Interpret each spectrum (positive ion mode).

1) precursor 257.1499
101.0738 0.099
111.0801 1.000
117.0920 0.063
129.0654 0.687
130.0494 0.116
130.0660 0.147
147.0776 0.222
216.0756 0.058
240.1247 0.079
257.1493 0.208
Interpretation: C12H21N2O4+; most likely C12H20N2O4 as [M+H]+. No structure assigned. Class: Carboxylic acids and derivatives. Eluted at 2.9 min.
Ranked candidates for C12H20N2O4 [M+H]+: N(2)-[(2E)-3-methylhex-2-enoyl]-glutamine, CCCC(C)=CC(=O)NC(CCC(N)=O)C(=O)O, p=0.30; something else, p=0.70
Assigned peaks: 257.1493: C12H21N2O4+ precursor; 240.1247: C12H18NO4+ loss of NH3; 147.0776: C5H11N2O3+; 130.0494: C5H8NO3+; 129.0654: C5H9N2O2+; 117.0920: C6H13O2+; 111.0801: C7H11O+

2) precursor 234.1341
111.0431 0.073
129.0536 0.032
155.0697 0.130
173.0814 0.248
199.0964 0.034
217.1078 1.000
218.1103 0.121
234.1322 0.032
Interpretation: Ion formula C10H20NO5+; adduct and structure open. Eluted at 2.9 min.
Assigned peaks: 234.1322: C10H20NO5+ precursor; 217.1078: C10H17O5+ loss of NH3; 173.0814: C8H13O4+ loss of C2H7NO; 155.0697: C8H11O3+ loss of C2H9NO2; 111.0431: C6H7O2+

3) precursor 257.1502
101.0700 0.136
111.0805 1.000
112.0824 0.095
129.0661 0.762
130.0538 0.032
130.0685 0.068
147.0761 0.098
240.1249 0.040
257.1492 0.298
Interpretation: C12H21N2O4+; most likely C12H20N2O4 as [M+H]+. No structure assigned. Class: Carboxylic acids and derivatives. Eluted at 2.9 min.
Ranked candidates for C12H20N2O4 [M+H]+: N(2)-[(2E)-3-methylhex-2-enoyl]-glutamine, CCCC(C)=CC(=O)NC(CCC(N)=O)C(=O)O, p=0.30; something else, p=0.70
Assigned peaks: 257.1492: C12H21N2O4+ precursor; 147.0761: C5H11N2O3+; 129.0661: C5H9N2O2+; 111.0805: C7H11O+; 101.0700: C4H9N2O+

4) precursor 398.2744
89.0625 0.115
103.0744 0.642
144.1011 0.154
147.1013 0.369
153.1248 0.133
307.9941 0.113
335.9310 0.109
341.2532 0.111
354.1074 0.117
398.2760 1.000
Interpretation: Unknown. Eluted at 4.0 min.

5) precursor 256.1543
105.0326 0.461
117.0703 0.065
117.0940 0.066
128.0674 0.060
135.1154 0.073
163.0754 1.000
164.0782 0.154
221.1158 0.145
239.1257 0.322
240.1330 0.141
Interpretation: C13H22NO4+; most likely C13H18O4 as [M+NH4]+. No structure assigned. Class: Benzene and substituted derivatives. Eluted at 4.2 min.
Assigned peaks: 239.1257: C13H19O4+ loss of NH3; 221.1158: C13H17O3+ loss of H2O + NH3; 163.0754: C10H11O2+ loss of C3H11NO2; 135.1154: C10H15+; 117.0703: C9H9+; 105.0326: C7H5O+

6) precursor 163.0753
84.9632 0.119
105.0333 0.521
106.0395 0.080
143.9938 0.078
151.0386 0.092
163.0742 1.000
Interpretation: C10H11O2+; most likely C10H10O2 as [M+H]+. No structure assigned. Eluted at 4.2 min.
Ranked candidates for C10H10O2 [M+H]+: Benzoylacetone, CC(=O)CC(=O)c1ccccc1, p=0.38; 1-(7-methoxycyclohepta-1,3,4,6-tetraen-1-yl)ethanone, COC1=CC=C=CC=C1C(C)=O, p=0.16; Allyl benzoate, C=CCOC(=O)c1ccccc1, p=0.09; something else, p=0.37
Assigned peaks: 163.0742: C10H11O2+ precursor; 105.0333: C7H5O+ loss of C3H6O

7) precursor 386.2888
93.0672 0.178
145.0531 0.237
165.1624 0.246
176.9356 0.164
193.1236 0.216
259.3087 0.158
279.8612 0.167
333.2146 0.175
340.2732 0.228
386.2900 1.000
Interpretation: [M+H]+ of CAR 14:1;O, C21H39NO5 (rule-based lipid annotation). Eluted at 4.8 min.
Assigned peaks: 386.2900: C21H40NO5+ precursor; 193.1236: C12H17O2+; 165.1624: C12H21+

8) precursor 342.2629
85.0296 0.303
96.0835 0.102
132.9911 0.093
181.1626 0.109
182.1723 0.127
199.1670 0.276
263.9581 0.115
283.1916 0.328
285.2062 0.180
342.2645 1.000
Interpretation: Lipid: CAR 12:1 (C19H35NO4, [M+H]+). Eluted at 4.9 min.
Assigned peaks: 342.2645: C19H36NO4+ precursor; 285.2062: C16H29O4+ loss of C3H7N; 283.1916: C16H27O4+ loss of C3H9N; 85.0296: C4H5O2+

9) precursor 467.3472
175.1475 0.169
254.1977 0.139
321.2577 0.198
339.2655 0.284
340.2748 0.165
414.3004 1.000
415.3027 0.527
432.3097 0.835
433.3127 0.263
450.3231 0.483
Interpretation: [M+NH4]+ of C26H43NO5: Glycoursodeoxycholic acid, CC(CCC(=O)NCC(=O)O)C1CCC2C3C(O)CC4CC(O)CCC4(C)C3CCC12C, or an isomer much like it. Class: Steroids and steroid derivatives. Eluted at 4.9 min.
Ranked candidates for C26H43NO5 [M+NH4]+: glycodeoxycholic acid, CC(CCC(=O)NCC(=O)O)C1CCC2C3CCC4CC(O)CCC4(C)C3CC(O)C12C, p=0.27; Glycoursodeoxycholic acid, CC(CCC(=O)NCC(=O)O)C1CCC2C3C(O)CC4CC(O)CCC4(C)C3CCC12C, p=0.08; Glycohyodeoxycholic acid, CC(CCC(=O)NCC(=O)O)C1CCC2C3CC(O)C4CC(O)CCC4(C)C3CCC12C, p=0.08; something else, p=0.57
Assigned peaks: 450.3231: C26H44NO5+ loss of NH3; 432.3097: C26H42NO4+ loss of H2O + NH3; 414.3004: C26H40NO3+ loss of 2 H2O + NH3; 321.2577: C24H33+; 175.1475: C13H19+

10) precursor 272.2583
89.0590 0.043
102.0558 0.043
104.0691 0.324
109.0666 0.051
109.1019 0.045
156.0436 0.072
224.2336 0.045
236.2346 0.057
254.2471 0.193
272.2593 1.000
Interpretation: Ion formula C16H34NO2+; adduct and structure open. Eluted at 5.0 min.
Ranked candidates: 2-(Dodecyldimethylammonio)acetate, CCCCCCCCCCCC[N+](C)(C)CC(=O)[O-] as [M+H]+, p=0.32; Dodecyl methacrylate, C=C(C)C(=O)OCCCCCCCCCCCC as [M+NH4]+, p=0.05; something else, p=0.63
Assigned peaks: 272.2593: C16H34NO2+ precursor; 254.2471: C16H32NO+ loss of H2O; 109.1019: C8H13+; 104.0691: C4H10NO2+; 102.0558: C4H8NO2+

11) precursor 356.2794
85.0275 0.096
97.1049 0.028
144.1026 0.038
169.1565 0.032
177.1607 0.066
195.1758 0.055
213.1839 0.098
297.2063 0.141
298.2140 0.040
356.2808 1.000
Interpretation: [M+H]+ of CAR 13:1, C20H37NO4 (rule-based lipid annotation). Eluted at 5.1 min.
Assigned peaks: 356.2808: C20H38NO4+ precursor; 297.2063: C17H29O4+ loss of C3H9N; 213.1839: C13H25O2+; 195.1758: C13H23O+; 144.1026: C7H14NO2+; 85.0275: C4H5O2+

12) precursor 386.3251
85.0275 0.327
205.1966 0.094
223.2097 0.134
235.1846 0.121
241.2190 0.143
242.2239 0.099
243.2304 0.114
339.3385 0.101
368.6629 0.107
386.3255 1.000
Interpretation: Lipid: CAR 15:0 (C22H43NO4, [M+H]+). Eluted at 5.9 min.
Assigned peaks: 386.3255: C22H44NO4+ precursor; 243.2304: C15H31O2+; 205.1966: C15H25+; 85.0275: C4H5O2+

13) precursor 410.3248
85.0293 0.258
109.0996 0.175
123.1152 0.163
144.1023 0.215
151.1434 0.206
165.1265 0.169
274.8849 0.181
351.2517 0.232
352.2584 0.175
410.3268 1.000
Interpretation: Fragments are those of a acylcarnitine. Mass fits CAR 17:2, C24H43NO4, as [M+H]+. Eluted at 5.9 min.
Assigned peaks: 410.3268: C24H44NO4+ precursor; 351.2517: C21H35O4+ loss of C3H9N; 165.1265: C11H17O+; 144.1023: C7H14NO2+; 109.0996: C8H13+; 85.0293: C4H5O2+

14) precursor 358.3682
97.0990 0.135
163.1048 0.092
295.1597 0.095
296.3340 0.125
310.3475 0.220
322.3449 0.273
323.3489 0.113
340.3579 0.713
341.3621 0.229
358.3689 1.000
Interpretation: Ion formula C22H48NO2+; adduct and structure open. Eluted at 7.0 min.
Assigned peaks: 358.3689: C22H48NO2+ precursor; 340.3579: C22H46NO+ loss of H2O; 322.3449: C22H44N+ loss of 2 H2O; 310.3475: C21H44N+ loss of CH4O2

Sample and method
Organism: Homo sapiens
Acquired on: maXis
Study design: Skin swabs from healthy volunteers were collected weekly over 9 weeks while beauty product use was stopped, then a set of common products was applied, then normal routines resumed. The study asks how personal care products change skin chemistry and how long their ingredients persist.
Sample: clinical group: healthy; material: skin swab, Armpit; method: C18 positive ESI, maXis Q-TOF; time: week 8; treatment: personal products resumed
Data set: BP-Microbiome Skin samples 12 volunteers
